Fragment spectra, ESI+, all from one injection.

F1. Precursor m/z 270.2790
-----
    55.0548 4 = C4H7+
    57.0705 13 = C4H9+
    69.0703 7 = C5H9+
    70.0655 4 = C4H8N+
    71.0859 15 = C5H11+
    83.0856 5 = C6H11+
    84.0810 7 = C5H10N+
    95.0859 2
    97.1014 4 = C7H13+
    102.0916 3
    135.0034 6
    158.1542 16 = C9H20NO+
    228.2326 73 = C14H30NO+ loss of C3H6
    229.2361 23
    270.2794 100 = C17H36NO+ (precursor)
-----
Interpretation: Ion C17H36NO+, likely [M+H]+ of C17H35NO; structure open. (p = 0.98). It comes off at 7.9 min.

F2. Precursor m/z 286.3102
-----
    57.0705 44 = C4H9+
    71.0859 38 = C5H11+
    82.9451 7
    85.1016 22 = C6H13+
    105.0696 4
    235.8960 5
    239.0533 4
    269.2241 4
    286.3103 100 = C18H40NO+ (precursor)
-----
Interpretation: The ion is C18H40NO+. (p = 1.00). It comes off at 8.0 min.

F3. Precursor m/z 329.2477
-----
    67.0547 15 = C5H7+
    79.0545 10 = C6H7+
    81.0702 22 = C6H9+
    91.0543 16 = C7H7+
    93.0700 24 = C7H9+
    95.0857 20 = C7H11+
    105.0701 14 = C8H9+
    107.0857 16 = C8H11+
    109.1013 14 = C8H13+
    117.0700 11 = C9H9+
    119.0857 20 = C9H11+
    121.1013 22 = C9H13+
    131.0857 18 = C10H11+
    133.1013 22 = C10H13+
    135.1170 15 = C10H15+
    145.1014 15 = C11H13+
    147.1171 16 = C11H15+
    149.1328 10 = C11H17+
    159.1172 13 = C12H15+
    161.1328 18 = C12H17+
    163.1484 12 = C12H19+
    173.1328 13 = C13H17+
    175.1484 17 = C13H19+
    187.1484 11 = C14H19+
    201.1639 11 = C15H21+
    215.1799 12 = C16H23+
    311.2368 12 = C22H31O+ loss of H2O
    329.2478 100 = C22H33O2+ (precursor)
-----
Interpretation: The ion is C22H33O2+. (p = 1.00). It comes off at 7.7 min.

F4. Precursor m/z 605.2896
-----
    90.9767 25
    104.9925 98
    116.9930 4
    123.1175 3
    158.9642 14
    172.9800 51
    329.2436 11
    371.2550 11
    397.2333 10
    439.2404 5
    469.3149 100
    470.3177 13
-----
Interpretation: Unknown. It comes off at 7.6 min.

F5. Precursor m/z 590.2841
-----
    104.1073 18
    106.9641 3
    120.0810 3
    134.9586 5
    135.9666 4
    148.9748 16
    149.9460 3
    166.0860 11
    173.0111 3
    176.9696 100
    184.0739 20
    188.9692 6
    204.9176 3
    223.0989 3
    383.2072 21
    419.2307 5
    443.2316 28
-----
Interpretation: No confident match or formula. It comes off at 7.7 min.

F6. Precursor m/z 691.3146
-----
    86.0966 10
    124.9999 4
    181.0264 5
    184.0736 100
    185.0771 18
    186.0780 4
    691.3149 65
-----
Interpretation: Unassigned. It comes off at 8.0 min.

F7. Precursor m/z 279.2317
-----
    55.0548 4 = C4H7+
    57.0704 3
    67.0547 76 = C5H7+
    69.0703 8 = C5H9+
    79.0544 5 = C6H7+
    81.0702 100 = C6H9+
    83.0857 6 = C6H11+
    93.0700 7 = C7H9+
    95.0856 91 = C7H11+
    97.1014 4 = C7H13+
    107.0858 7 = C8H11+
    109.1013 61 = C8H13+
    119.0858 4 = C9H11+
    121.1014 7 = C9H13+
    123.1170 40 = C9H15+
    131.0856 3
    133.1014 4
    135.1169 6 = C10H15+
    137.1326 14 = C10H17+
    147.1171 4 = C11H15+
    149.0237 5
    149.1328 5 = C11H17+
    173.1329 6
    187.1485 4
    204.0441 4
    243.2112 3
    261.2212 4 = C18H29O+ loss of H2O
    279.2317 30 = C18H31O2+ (precursor)
-----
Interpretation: The ion is C18H31O2+. Class: Fatty Acyls. (p = 1.00). It comes off at 7.5 min.

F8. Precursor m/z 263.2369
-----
    57.0704 14 = C4H9+
    67.0547 40 = C5H7+
    69.0703 13 = C5H9+
    79.0545 8 = C6H7+
    81.0702 69 = C6H9+
    83.0858 13 = C6H11+
    91.0544 8 = C7H7+
    93.0701 17 = C7H9+
    95.0857 72 = C7H11+
    97.1014 8 = C7H13+
    105.0702 11 = C8H9+
    107.0856 15 = C8H11+
    109.1014 55 = C8H13+
    119.0858 17 = C9H11+
    121.1014 23 = C9H13+
    123.1170 27 = C9H15+
    133.1014 27 = C10H13+
    135.1171 18 = C10H15+
    137.1328 12 = C10H17+
    147.1170 19 = C11H15+
    149.1328 19 = C11H17+
    151.1487 8 = C11H19+
    161.1327 19 = C12H17+
    163.1484 16 = C12H19+
    165.1639 13 = C12H21+ loss of C6H10O
    175.1485 18 = C13H19+ loss of C5H12O
    245.2267 61 = C18H29+ loss of H2O
    263.2371 100 = C18H31O+ (precursor)
-----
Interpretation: The ion is C18H31O+. (p = 1.00). It comes off at 7.9 min.

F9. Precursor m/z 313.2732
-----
    55.0549 4 = C4H7+
    57.0341 16 = C3H5O+
    57.0705 58 = C4H9+
    67.0548 13 = C5H7+
    69.0704 15 = C5H9+
    71.0859 52 = C5H11+
    79.0323 2
    81.0703 26 = C6H9+
    83.0858 21 = C6H11+
    85.1014 32 = C6H13+
    89.0598 2
    95.0857 30 = C7H11+
    97.1015 14 = C7H13+
    103.0752 2 = C5H11O2+
    109.1014 13 = C8H13+
    111.1173 4 = C8H15+
    123.1166 3 = C9H15+
    176.9701 8
    188.9697 10
    196.0892 2
    218.9805 5
    236.9918 3
    252.7910 3
    257.2485 6 = C16H33O2+ loss of C3H4O
    272.2941 2
    279.2320 3 = C18H31O2+ loss of CH6O
    308.8996 3
    313.2734 100 = C19H37O3+ (precursor)
-----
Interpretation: The ion is C19H37O3+. Class: Glycerolipids. (p = 1.00). It comes off at 7.8 min.

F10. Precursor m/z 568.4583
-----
    62.0606 4 = C2H8NO+
    81.0702 16 = C6H9+
    84.0811 7 = C5H10N+
    95.0858 3
    102.0915 37 = C5H12NO+
    123.1170 41 = C9H15+
    311.2943 50 = C20H39O2+
    312.2976 5
    368.3532 100 = C23H46NO2+
    369.3563 12
    394.3681 4 = C25H48NO2+
    568.4585 37 = C33H62NO6+ (precursor)
-----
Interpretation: Ion C33H62NO6+, likely [M+H]+ of C33H61NO6; structure open. Class: Fatty Acyls. (p = 0.97). It comes off at 7.8 min.
Possible structures for C33H61NO6 [M+H]+ (probability): CCCCCCCCCCCCCCCCCC(=O)OCCN1C(C)(C)CC(OC(=O)CCC(=O)O)CC1(C)C (in silico) 0.22 | other 0.78

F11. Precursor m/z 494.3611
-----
    84.0810 10
    112.0508 21
    155.0107 10 = C3H8O5P+
    322.3472 100 = C22H44N+
    323.3503 9
    340.3583 49 = C22H46NO+
    341.3611 4
    420.3250 5 = C22H47NO4P+ loss of C3H6O2
    476.3508 20 = C25H51NO5P+ loss of H2O
    494.3619 24 = C25H53NO6P+ (precursor)
-----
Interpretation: C25H52NO6P, [M+H]+: LPE O-20:1 or an isomer (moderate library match). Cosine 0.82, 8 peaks. It comes off at 7.7 min.

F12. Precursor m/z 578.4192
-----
    60.0813 6 = C3H10N+
    86.0967 19 = C5H12N+
    104.1072 86 = C5H14NO+
    125.0001 7 = C2H6O4P+
    184.0737 100 = C5H15NO4P+
    560.4102 4
    578.4192 11 = C30H61NO7P+ (precursor)
-----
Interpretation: lysophosphatidylcholine; LPC 22:1; C30H60NO7P; [M+H]+. It comes off at 7.7 min.

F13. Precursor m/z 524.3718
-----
    60.0813 4 = C3H10N+
    86.0967 16 = C5H12N+
    104.1072 77 = C5H14NO+
    125.0001 6 = C2H6O4P+
    184.0738 100 = C5H15NO4P+
    506.3608 5 = C26H53NO6P+ loss of H2O
    524.3716 14 = C26H55NO7P+ (precursor)
-----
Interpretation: LPC 18:0, C26H54NO7P, [M+H]+; lysophosphatidylcholine by its class-specific fragments. It comes off at 7.7 min.

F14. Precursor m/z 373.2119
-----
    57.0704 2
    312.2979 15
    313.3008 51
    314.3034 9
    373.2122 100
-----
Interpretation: No annotation. It comes off at 7.7 min.

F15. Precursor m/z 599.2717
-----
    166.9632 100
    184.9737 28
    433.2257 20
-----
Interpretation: Not annotated. It comes off at 7.6 min.

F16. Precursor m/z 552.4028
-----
    60.0813 3
    86.0966 13 = C5H12N+
    104.1071 40 = C5H14NO+
    125.0000 5 = C2H6O4P+
    184.0737 100 = C5H15NO4P+
    552.4028 7 = C28H59NO7P+ (precursor)
-----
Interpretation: [M+H]+ of LPC 20:0, C28H58NO7P (rule-based lipid annotation). Branching and the place of the chain on the backbone are not determined. It comes off at 7.5 min.

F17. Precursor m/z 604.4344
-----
    60.0814 5 = C3H10N+
    86.0966 18 = C5H12N+
    104.1072 80 = C5H14NO+
    125.0000 8 = C2H6O4P+
    184.0737 100 = C5H15NO4P+
    586.4255 4
    604.4343 9 = C32H63NO7P+ (precursor)
-----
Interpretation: [M+H]+ of LPC 24:2, C32H62NO7P (rule-based lipid annotation). The chain is known only by its carbons and double bonds. It comes off at 7.9 min.

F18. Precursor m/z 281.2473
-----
    55.0548 35 = C4H7+
    57.0704 31 = C4H9+
    67.0546 24 = C5H7+
    69.0703 100 = C5H9+
    71.0859 18 = C5H11+
    81.0702 52 = C6H9+
    83.0858 87 = C6H11+
    93.0701 17 = C7H9+
    95.0857 53 = C7H11+
    97.1014 84 = C7H13+
    105.0701 14 = C8H9+
    107.0856 23 = C8H11+
    109.1014 37 = C8H13+
    111.1170 42 = C8H15+
    119.0857 18 = C9H11+
    121.1014 24 = C9H13+
    123.1170 21 = C9H15+
    133.1013 29 = C10H13+
    135.1169 19 = C10H15+
    147.1171 29 = C11H15+
    149.1328 22 = C11H17+
    151.1119 13 = C10H15O+
    161.1328 29
    165.1280 13 = C11H17O+
    175.1486 15
    189.1639 13
    245.2267 48 = C18H29+ loss of 2 H2O
    263.2370 35 = C18H31O+ loss of H2O
-----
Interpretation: The ion is C18H33O2+. (p = 1.00). It comes off at 7.9 min.

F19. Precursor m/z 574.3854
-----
    86.0966 15 = C5H12N+
    104.1072 100 = C5H14NO+
    146.9820 15 = C2H5NaO4P+
    369.3366 6 = C23H45O3+
    515.3116 32 = C25H49NaO7P+ loss of C3H9N
    516.3153 4
    574.3856 10 = C28H58NNaO7P+ (precursor)
-----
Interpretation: The ion is C28H58NNaO7P+. (p = 1.00). It comes off at 7.6 min.

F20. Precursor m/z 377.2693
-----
    67.0547 33 = C5H7+
    79.0544 19 = C6H7+
    81.0702 41 = C6H9+
    91.0543 26 = C7H7+
    93.0701 40 = C7H9+
    95.0857 39 = C7H11+
    105.0700 30 = C8H9+
    107.0858 26 = C8H11+
    109.1014 18 = C8H13+
    119.0858 43 = C9H11+
    121.1014 56 = C9H13+
    131.0858 31 = C10H11+
    133.1014 38 = C10H13+
    135.1170 26 = C10H15+
    145.1014 20 = C11H13+
    147.1171 26 = C11H15+
    149.0963 20 = C10H13O+
    157.1015 19 = C12H13+
    161.1328 28 = C12H17+
    171.1171 32 = C13H15+
    175.1484 28 = C13H19+
    185.1328 32 = C14H17+
    189.1642 20 = C14H21+
    203.1799 38 = C15H23+
    245.2265 24 = C18H29+
    269.2265 73 = C20H29+
    287.2369 83 = C20H31O+ loss of C3H6O3
    377.2694 100 = C23H37O4+ (precursor)
-----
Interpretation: The ion is C23H37O4+. Class: Fatty Acyls. (p = 0.99). It comes off at 8.1 min.

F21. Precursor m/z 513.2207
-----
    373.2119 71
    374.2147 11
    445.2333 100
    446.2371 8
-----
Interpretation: Unknown. It comes off at 8.0 min.

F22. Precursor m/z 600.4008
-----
    86.0966 17 = C5H12N+
    104.1072 100 = C5H14NO+
    146.9821 18 = C2H5NaO4P+
    166.9631 23
    184.9730 7
    341.3055 3
    433.2243 3
    541.3272 31 = C27H51NaO7P+ loss of C3H9N
    600.4040 8 = C30H60NNaO7P+ (precursor)
-----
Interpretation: [M+Na]+ of LPC 22:1, C30H60NO7P. (p = 0.91). It comes off at 7.7 min.
